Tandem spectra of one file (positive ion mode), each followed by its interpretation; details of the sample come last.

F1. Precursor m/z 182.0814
72.937/27
81.070/20
91.054/25
93.070/22
95.049/17
95.085/27
113.964/233
119.086/16
123.044/23
123.081/15
131.974/156
136.076/915 (C8H10NO+ (loss of CH2O2))
137.079/96
137.096/19
138.092/28
140.071/26
141.959/47
155.975/20
159.969/67
164.071/999 (C9H10NO2+ (loss of H2O))
165.055/23
165.074/118
-> Likely formula C9H11NO3 ([M+H]+, ion C9H12NO3+). Observed at 160 s.

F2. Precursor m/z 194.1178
56.966/40
58.066/165 (C3H8N+)
81.071/23 (C6H9+)
89.060/18
91.055/21 (C7H7+)
93.071/40 (C7H9+)
95.086/41 (C7H11+ (loss of C4H5NO2))
105.070/29 (C8H9+ (loss of C3H7NO2))
107.050/44 (C7H7O+ (loss of C4H9NO))
107.086/25 (C8H11+ (loss of C3H5NO2))
121.102/20
131.952/17
133.103/23
135.044/528 (C8H7O2+ (loss of C3H9N))
135.119/44
136.049/82
147.119/18
148.077/33
149.062/52
149.097/20
149.963/17
194.118/999 (C11H16NO2+ precursor)
-> Ion formula C11H16NO2+; adduct and structure open. Observed at 165 s.
Structure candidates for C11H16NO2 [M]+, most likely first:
- (4-carboxyphenyl)methyl-trimethylazanium, C[N+](C)(C)Cc1ccc(C(=O)O)cc1: 0.30
- none of these: 0.70

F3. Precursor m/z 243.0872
86.096/6
172.087/170 (C10H10N3+ (loss of C2HNO2))
173.090/19
174.103/11
190.097/8
198.066/20 (C11H8N3O+ (loss of CH3NO))
200.082/35 (C11H10N3O+ (loss of HNCO))
216.077/155 (C11H10N3O2+ (loss of HCN))
217.080/23
218.093/11
243.087/999 (C12H11N4O2+ precursor)
-> lumichrome, C12H10N4O2, [M+H]+, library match (level 2). SMILES Cc1cc2nc3[nH]c(=O)[nH]c(=O)c3nc2cc1C. Belongs to Pteridines and derivatives. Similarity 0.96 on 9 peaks. Observed at 168 s.

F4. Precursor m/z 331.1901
81.070/57 (C6H9+)
86.096/77
95.085/104 (C7H11+)
133.101/79 (C10H13+)
143.085/140 (C11H11+)
145.101/94 (C11H13+)
161.096/131 (C11H13O+)
173.096/439 (C12H13O+)
174.099/65
187.112/154 (C13H15O+)
197.096/83 (C14H13O+)
199.112/67 (C14H15O+)
209.133/67 (C16H17+)
211.112/190 (C15H15O+)
249.163/86 (C19H21+ (loss of CH6O4))
267.174/999 (C19H23O+ (loss of CH2O2 + H2O))
268.177/252
269.189/83 (C19H25O+ (loss of CH2O3))
285.184/66 (C19H25O2+ (loss of CH2O2))
313.180/66 (C20H25O3+ (loss of H2O))
315.194/61
331.190/165 (C20H27O4+ precursor)
-> Ion formula C20H27O4+; adduct and structure open. Observed at 170 s.

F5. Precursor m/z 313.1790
105.070/81 (C8H9+)
119.086/175 (C9H11+)
131.086/93 (C10H11+)
143.086/67 (C11H11+)
145.101/105 (C11H13+)
157.101/86 (C12H13+)
159.117/112 (C12H15+)
173.096/109 (C12H13O+)
195.117/83 (C15H15+)
207.117/101 (C16H15+)
209.132/189 (C16H17+)
219.117/60 (C17H15+ (loss of C3H10O3))
234.140/146 (C18H18+•)
235.146/62
249.163/313 (C19H21+ (loss of CH2O2 + H2O))
250.167/79
252.150/215 (C18H20O+•)
267.174/283 (C19H23O+ (loss of CH2O2))
268.177/69
280.145/88 (C19H20O2+•)
295.168/153 (C20H23O2+ (loss of H2O))
313.179/999 (C20H25O3+ precursor)
-> Ion formula C20H25O3+; adduct and structure open. Observed at 174 s.

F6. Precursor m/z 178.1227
56.966/15
58.066/179 (C3H8N+)
59.074/12
79.055/13
81.071/11
88.022/111
91.054/168 (C7H7+ (loss of C4H9NO))
93.071/15
105.071/16
119.049/517 (C8H7O+ (loss of C3H9N))
119.087/20
120.054/51
120.082/33
121.066/31 (C8H9O+ (loss of C3H7N))
133.066/13
133.102/34
138.093/36
147.046/50
155.976/24
161.098/21
162.093/17
178.123/999 (C11H16NO+ precursor)
-> Ion formula C11H16NO+; adduct and structure open. Observed at 181 s.
Structure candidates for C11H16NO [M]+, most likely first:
- (3-formylphenyl)methyl-trimethylazanium, C[N+](C)(C)Cc1cccc(C=O)c1: 0.28
- (2-formylphenyl)methyl-trimethylazanium, C[N+](C)(C)Cc1ccccc1C=O: 0.27
- trimethyl(phenacyl)azanium, C[N+](C)(C)CC(=O)c1ccccc1: 0.16
- (4-formylphenyl)methyl-trimethylazanium, C[N+](C)(C)Cc1ccc(C=O)cc1: 0.04
- none of these: 0.25

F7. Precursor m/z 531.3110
70.065/298 (C4H8N+)
72.081/179 (C4H10N+)
86.096/401 (C5H12N+)
120.081/193 (C8H10N+)
126.022/947 (C2H8NO3S+)
199.149/134 (C15H19+)
208.064/398 (C7H14NO4S+)
227.143/248 (C16H19O+)
235.148/194
253.158/209
317.226/308
335.236/999
336.239/280
353.247/241
460.251/592 (C26H38NO4S+ (loss of H9NO3))
461.254/219
462.265/200
478.262/803 (C26H40NO5S+ (loss of 2 H2O + NH3))
479.266/274
480.277/232
496.273/146 (C26H42NO6S+ (loss of H2O + NH3))
514.283/154 (C26H44NO7S+ (loss of NH3))
-> Likely formula C26H43NO7S ([M+NH4]+, ion C26H47N2O7S+). Class: Steroids and steroid derivatives. Observed at 184 s.
Structure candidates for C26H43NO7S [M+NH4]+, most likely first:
- 7-oxo-taurodeoxycholate, CC(CCC(=O)NCCS(=O)(=O)O)C1CCC2C3C(=O)CC4CC(O)CCC4(C)C3CC(O)C12C: 0.44
- none of these: 0.56

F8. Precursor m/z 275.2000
81.070/239 (C6H9+)
93.071/111 (C7H9+)
95.085/999 (C7H11+)
107.049/102 (C7H7O+)
107.086/310 (C8H11+)
109.101/254 (C8H13+)
119.085/95 (C9H11+)
121.101/758 (C9H13+)
126.022/139
133.101/126 (C10H13+)
135.119/108
139.112/144 (C9H15O+)
147.083/143
147.117/118 (C11H15+)
167.107/117 (C10H15O2+)
173.135/168
202.075/165
211.084/225
229.160/161 (C16H21O+ (loss of C2H6O))
229.195/470 (C17H25+ (loss of CH2O2))
230.202/120 (C17H26+•)
257.190/122 (C18H25O+ (loss of H2O))
-> Ion formula C18H27O2+; adduct and structure open. Observed at 185 s.

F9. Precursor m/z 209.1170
55.018/159 (C3H3O+)
67.055/272 (C5H7+)
79.054/153 (C6H7+)
81.070/239 (C6H9+)
83.049/471 (C5H7O+)
93.070/320 (C7H9+)
97.066/120 (C6H9O+)
107.086/272 (C8H11+)
111.044/999 (C6H7O2+ (loss of C6H10O))
111.080/348 (C7H11O+ (loss of C5H6O2))
119.087/125
121.103/179
131.086/141 (C10H11+ (loss of C2H6O3))
135.117/269 (C10H15+ (loss of C2H2O3))
145.101/201 (C11H13+ (loss of CH2O2 + H2O))
147.119/127
153.130/323
163.114/383
173.097/124 (C12H13O+ (loss of 2 H2O))
181.122/227 (C11H17O2+ (loss of CO))
191.107/227 (C12H15O2+ (loss of H2O))
209.120/142
-> Ion formula C12H17O3+; adduct and structure open. Observed at 186 s.

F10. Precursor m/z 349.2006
81.070/268 (C6H9+)
95.085/273 (C7H11+)
107.085/224 (C8H11+)
133.101/240 (C10H13+)
145.101/217 (C11H13+)
147.080/425 (C10H11O+)
147.117/222 (C11H15+)
213.164/190 (C16H21+)
225.164/207 (C17H21+)
239.179/218 (C18H23+)
243.174/222 (C17H23O+)
257.190/185 (C18H25O+ (loss of C2H4O4))
267.174/386 (C19H23O+ (loss of CH6O4))
285.184/484 (C19H25O2+ (loss of CH2O2 + H2O))
289.179/281 (C18H25O3+ (loss of C2H4O2))
297.184/183
303.194/675 (C19H27O3+ (loss of CH2O2))
313.179/267 (C20H25O3+ (loss of 2 H2O))
315.194/486
331.190/999 (C20H27O4+ (loss of H2O))
332.192/262
349.201/881 (C20H29O5+ precursor)
-> Ion formula C20H29O5+; adduct and structure open. Observed at 188 s.

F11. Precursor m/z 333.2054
81.070/263 (C6H9+)
95.085/374 (C7H11+)
105.070/280 (C8H9+)
107.085/411 (C8H11+)
109.101/437 (C8H13+)
121.101/433 (C9H13+)
126.022/332
133.101/328 (C10H13+)
145.101/321 (C11H13+)
147.080/435 (C10H11O+)
147.117/353 (C11H15+)
159.117/286 (C12H15+)
211.148/264 (C16H19+)
241.195/424 (C18H25+ (loss of C2H4O4))
251.179/508 (C19H23+ (loss of CH6O4))
259.205/515 (C18H27O+ (loss of C2H2O3))
269.189/865 (C19H25O+ (loss of CH2O2 + H2O))
287.200/623 (C19H27O2+ (loss of CH2O2))
305.210/334 (C19H29O3+ (loss of CO))
315.195/999 (C20H27O3+ (loss of H2O))
317.210/323
333.205/653 (C20H29O4+ precursor)
-> Ion formula C20H29O4+; adduct and structure open. Observed at 197 s.

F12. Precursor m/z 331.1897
95.084/125
107.085/157 (C8H11+)
133.101/104 (C10H13+)
145.101/101 (C11H13+)
147.080/416 (C10H11O+)
147.117/102 (C11H15+)
173.096/130 (C12H13O+)
187.112/127 (C13H15O+)
209.133/153 (C16H17+)
211.112/580 (C15H15O+)
211.146/115
212.115/110
251.179/138 (C19H23+ (loss of CH4O4))
267.174/999 (C19H23O+ (loss of CH2O2 + H2O))
268.177/234
269.189/221 (C19H25O+ (loss of CH2O3))
285.184/449 (C19H25O2+ (loss of CH2O2))
286.187/118
287.199/108 (C19H27O2+ (loss of CO2))
313.179/167 (C20H25O3+ (loss of H2O))
315.195/252
331.190/306 (C20H27O4+ precursor)
-> Ion formula C20H27O4+; adduct and structure open. Observed at 198 s.

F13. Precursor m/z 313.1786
95.085/47 (C7H11+)
107.049/57 (C7H7O+)
123.044/999 (C7H7O2+)
133.065/410 (C9H9O+)
147.080/80 (C10H11O+)
165.054/38
173.096/91 (C12H13O+)
175.075/48 (C11H11O2+)
187.112/76 (C13H15O+)
193.086/119 (C11H13O3+)
209.132/90 (C16H17+)
211.112/321 (C15H15O+)
212.115/56
225.127/43 (C16H17O+ (loss of C4H8O2))
249.163/76 (C19H21+ (loss of CH2O2 + H2O))
261.090/47
267.174/780 (C19H23O+ (loss of CH2O2))
268.177/179
269.189/64 (C19H25O+ (loss of CO2))
279.101/59
297.111/61
313.179/74 (C20H25O3+ precursor)
-> Ion formula C20H25O3+; adduct and structure open. Observed at 201 s.

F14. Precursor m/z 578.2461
70.065/91 (C4H8N+)
72.082/67 (C4H10N+)
86.096/999 (C5H12N+)
95.086/58 (C7H11+)
107.087/67
126.022/475 (C2H8NO3S+)
145.103/58
159.119/94
199.149/109 (C15H19+)
199.184/207
208.064/130 (C7H14NO4S+)
209.133/138 (C16H17+)
211.151/60 (C13H23S+)
213.167/94 (C13H25S+)
227.147/99 (C13H23OS+)
227.178/110
245.044/74
319.241/177 (C24H31+)
337.252/330 (C24H33O+)
338.255/87
462.267/406 (C22H40NO9+)
463.271/151
-> Ion formula C26H44NO9S2+; adduct and structure open. Another ion of the same compound would help confirm this. Observed at 202 s.

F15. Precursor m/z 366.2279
81.070/30
95.085/30
107.086/27
173.096/44 (C12H13O+)
187.112/39
209.133/89
211.112/231
211.146/35
212.115/41
225.128/28
249.164/82 (C19H21+)
267.174/999 (C19H23O+ (loss of CH9NO4))
268.177/234
269.185/30
285.184/307 (C19H25O2+ (loss of CH7NO3))
286.188/70
295.169/33
303.194/40 (C19H27O3+ (loss of CH5NO2))
313.179/178 (C20H25O3+ (loss of 2 H2O + NH3))
314.182/46
331.190/492 (C20H27O4+ (loss of H2O + NH3))
332.193/122
-> Likely formula C20H28O5 ([M+NH4]+, ion C20H32NO5+). Class: Prenol lipids. Observed at 211 s.

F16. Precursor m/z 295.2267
55.055/395 (C4H7+)
67.055/641 (C5H7+)
69.070/440 (C5H9+)
71.086/999 (C5H11+)
79.054/509 (C6H7+)
81.070/802 (C6H9+)
83.086/622 (C6H11+)
93.070/713 (C7H9+)
95.085/658 (C7H11+)
97.101/705 (C7H13+)
99.080/879 (C6H11O+)
107.086/536 (C8H11+)
109.102/457
121.101/490 (C9H13+)
125.096/535 (C8H13O+)
133.101/375 (C10H13+)
145.101/479 (C11H13+)
151.114/681
157.101/382 (C12H13+)
251.180/712
277.185/366
277.220/986
-> Ion formula C18H31O3+; adduct and structure open. Observed at 213 s.

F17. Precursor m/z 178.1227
56.966/24
58.066/201 (C3H8N+)
59.074/17
81.071/26 (C6H9+ (loss of C5H7NO))
88.022/121
91.054/143 (C7H7+ (loss of C4H9NO))
93.070/16
95.086/19
105.071/20
119.049/501 (C8H7O+ (loss of C3H9N))
119.087/22 (C9H11+ (loss of C2H5NO))
120.054/40
120.082/41
121.090/17
133.103/55
138.093/18
147.046/49
155.977/54
161.098/13
161.135/14
162.093/17
178.123/999 (C11H16NO+ precursor)
-> Ion formula C11H16NO+; adduct and structure open. Observed at 213 s.
Structure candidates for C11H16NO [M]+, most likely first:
- (3-formylphenyl)methyl-trimethylazanium, C[N+](C)(C)Cc1cccc(C=O)c1: 0.27
- (2-formylphenyl)methyl-trimethylazanium, C[N+](C)(C)Cc1ccccc1C=O: 0.27
- trimethyl(phenacyl)azanium, C[N+](C)(C)CC(=O)c1ccccc1: 0.16
- (4-formylphenyl)methyl-trimethylazanium, C[N+](C)(C)Cc1ccc(C=O)cc1: 0.04
- none of these: 0.26

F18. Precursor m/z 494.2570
119.085/60 (C9H11+)
126.022/473 (C2H8NO3S+)
155.085/91 (C12H11+)
157.101/39 (C12H13+)
173.096/70 (C12H13O+)
183.117/53 (C14H15+)
197.132/70 (C15H17+)
199.148/56 (C15H19+)
208.064/57 (C7H14NO4S+)
209.132/999 (C16H17+)
210.136/192
215.143/37 (C15H19O+)
227.143/100 (C16H19O+)
275.178/44
293.189/38
315.210/84 (C24H27+)
333.220/268 (C24H29O+)
334.224/79
351.231/191 (C24H31O2+)
352.234/58
476.246/158 (C26H38NO5S+ (loss of H2O))
477.249/56
-> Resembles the [M+H]+ spectrum of a known compound (CC(CCC(=O)NCCS(=O)(=O)O)C1CCC2C3C=CC4CC(=O)CCC4(C)C3CC(O)C12C, m/z 496.2727); the precursor differs by -H2. Formula C26H39NO6S, [M+H]+. The link is tentative. Observed at 214 s.

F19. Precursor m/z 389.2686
71.086/135 (C5H11+)
81.070/144 (C6H9+)
95.085/320 (C7H11+)
107.085/129 (C8H11+)
119.086/147 (C9H11+)
121.101/139 (C9H13+)
133.101/132 (C10H13+)
145.101/150 (C11H13+)
147.117/124 (C11H15+)
149.023/885 (C8H5O3+)
157.101/151 (C12H13+)
159.117/182 (C12H15+)
167.034/123 (C8H7O4+)
197.133/138 (C15H17+)
211.148/246 (C16H19+)
335.236/315 (C24H31O+ (loss of 3 H2O))
353.247/999 (C24H33O2+ (loss of 2 H2O))
354.250/305
355.262/150
371.258/632 (C24H35O3+ (loss of H2O))
372.261/206
389.269/172 (C24H37O4+ precursor)
-> Ion formula C24H37O4+; adduct and structure open. Class: Steroids and steroid derivatives. Observed at 215 s.

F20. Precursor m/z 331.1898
81.070/122 (C6H9+)
95.085/125 (C7H11+)
107.086/105 (C8H11+)
109.101/129 (C8H13+)
119.086/102 (C9H11+)
126.022/118
133.101/103 (C10H13+)
145.065/156 (C10H9O+)
147.081/116 (C10H11O+)
147.117/110 (C11H15+)
159.117/99 (C12H15+)
163.075/260 (C10H11O2+)
211.112/153 (C15H15O+)
251.180/82 (C19H23+ (loss of CH4O4))
267.174/408 (C19H23O+ (loss of CH2O2 + H2O))
268.177/99
269.190/158 (C19H25O+ (loss of CH2O3))
285.184/287 (C19H25O2+ (loss of CH2O2))
287.200/211 (C19H27O2+ (loss of CO2))
313.183/157
315.195/104
331.190/999 (C20H27O4+ precursor)
-> Ion formula C20H27O4+; adduct and structure open. Observed at 220 s.

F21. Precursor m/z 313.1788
95.085/39 (C7H11+)
107.085/32 (C8H11+)
109.101/37 (C8H13+)
119.087/30
131.086/60 (C10H11+)
145.065/49 (C10H9O+)
145.101/180 (C11H13+)
147.082/35
157.101/31 (C12H13+)
159.117/47 (C12H15+)
183.117/40 (C14H15+)
185.133/32 (C14H17+)
187.112/34 (C13H15O+)
209.133/61 (C16H17+)
249.163/119 (C19H21+ (loss of CH2O2 + H2O))
251.181/30 (C19H23+ (loss of CH2O3))
267.174/119 (C19H23O+ (loss of CH2O2))
268.177/30
269.189/73 (C19H25O+ (loss of CO2))
270.161/38 (C18H22O2+•)
298.155/102 (C19H22O3+•)
313.179/999 (C20H25O3+ precursor)
-> Ion formula C20H25O3+; adduct and structure open. Observed at 222 s.

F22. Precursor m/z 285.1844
69.070/329 (C5H9+)
81.070/286 (C6H9+)
93.071/136 (C7H9+)
95.085/260 (C7H11+)
107.049/191 (C7H7O+)
107.087/170
109.101/218 (C8H13+)
119.087/126
131.087/134
133.103/125
145.101/375 (C11H13+)
157.103/141
159.119/158
171.117/934 (C13H15+)
172.120/165
183.117/154 (C14H15+)
189.128/190 (C13H17O+ (loss of C6H8O))
215.123/163
223.119/148
224.125/537
239.179/393 (C18H23+ (loss of CH2O2))
285.184/999 (C19H25O2+ precursor)
-> Ion formula C19H25O2+; adduct and structure open. Observed at 224 s.

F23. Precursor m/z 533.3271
81.071/177 (C6H9+)
85.066/180 (C5H9O+)
86.097/221
95.085/193 (C7H11+)
107.086/196 (C8H11+)
125.096/290
126.022/711 (C2H8NO3S+)
133.102/189 (C10H13+)
147.119/190
159.117/261 (C12H15+)
173.135/174 (C10H21S+)
199.152/181 (C12H23S+)
208.067/168 (C10H12N2OS+•)
209.136/182 (C13H21S+)
227.147/230 (C13H23OS+)
319.241/248
337.252/476
381.323/250
401.312/197
462.267/999 (C26H40NO4S+ (loss of H9NO3))
463.271/304
480.279/369
-> Level 3: C26H45NO7S | [M+NH4]+ | Taurocholic acid or isomer | CC(CCC(=O)NCCS(=O)(=O)O)C1CCC2C3C(O)CC4CC(O)CCC4(C)C3CC(O)C12C Could also be taurohyocholic acid (CC(CCC(=O)NCCS(=O)(=O)O)C1CCC2C3C(O)C(O)C4CC(O)CCC4(C)C3CCC12C). (Steroids and steroid derivatives). Observed at 224 s.

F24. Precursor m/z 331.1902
81.070/315 (C6H9+)
93.070/292 (C7H9+)
95.086/435 (C7H11+)
105.070/299 (C8H9+)
107.086/357 (C8H11+)
121.101/416 (C9H13+)
126.022/680
133.101/316 (C10H13+)
147.117/450 (C11H15+)
151.075/460 (C9H11O2+)
193.122/332 (C12H17O2+)
228.048/329
239.179/380 (C18H23+ (loss of C2H4O4))
267.174/663 (C19H23O+ (loss of CH2O2 + H2O))
269.189/587 (C19H25O+ (loss of CH2O3))
285.184/999 (C19H25O2+ (loss of CH2O2))
286.187/292
287.200/331 (C19H27O2+ (loss of CO2))
297.184/312
313.184/294
315.195/502
331.189/744 (C20H27O4+ precursor)
-> Ion formula C20H27O4+; adduct and structure open. Observed at 230 s.

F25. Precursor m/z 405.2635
95.085/151 (C7H11+)
107.085/158 (C8H11+)
119.086/189 (C9H11+)
145.101/163 (C11H13+)
159.117/162 (C12H15+)
199.148/175 (C15H19+)
209.133/406 (C16H17+)
213.164/263 (C16H21+)
227.143/274 (C16H19O+)
229.158/318 (C16H21O+)
305.225/133 (C23H29+)
323.236/770 (C23H31O+ (loss of CH6O4))
324.240/210
333.220/284 (C24H29O+ (loss of H8O4))
341.247/197 (C23H33O2+ (loss of CH2O2 + H2O))
351.231/999 (C24H31O2+ (loss of 3 H2O))
352.235/298
353.246/311
369.242/991 (C24H33O3+ (loss of 2 H2O))
370.246/301
371.257/226
387.253/344 (C24H35O4+ (loss of H2O))
-> Likely formula C24H36O5 ([M+H]+, ion C24H37O5+). Class: Steroids and steroid derivatives. Observed at 231 s.
Structure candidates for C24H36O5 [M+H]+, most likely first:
- 7beta-hydroxy-3,12-dioxo-5beta-cholan-24-oate, CC(CCC(=O)O)C1CCC2C3C(O)CC4CC(=O)CCC4(C)C3CC(=O)C12C: 0.10
- none of these: 0.90

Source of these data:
Organism: Mus musculus
Instrument: Q-Exactive
Preparation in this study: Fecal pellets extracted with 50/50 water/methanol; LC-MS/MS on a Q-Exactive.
Time: collection 7
Treatment: intermittent hypoxia (IHH)
Setting: In chamber
Genotype: LDLR knockout
Dose: 8 weeks
Extract: 50/50 water/methanol
Medium: high-fat diet
Latitude and longitude as deposited: 32.84 N, 117.26 W
Cage: 1
Material: feces
Project: Mouse Fecal Metabolites
Keywords: Mouse, Fecal, Feces
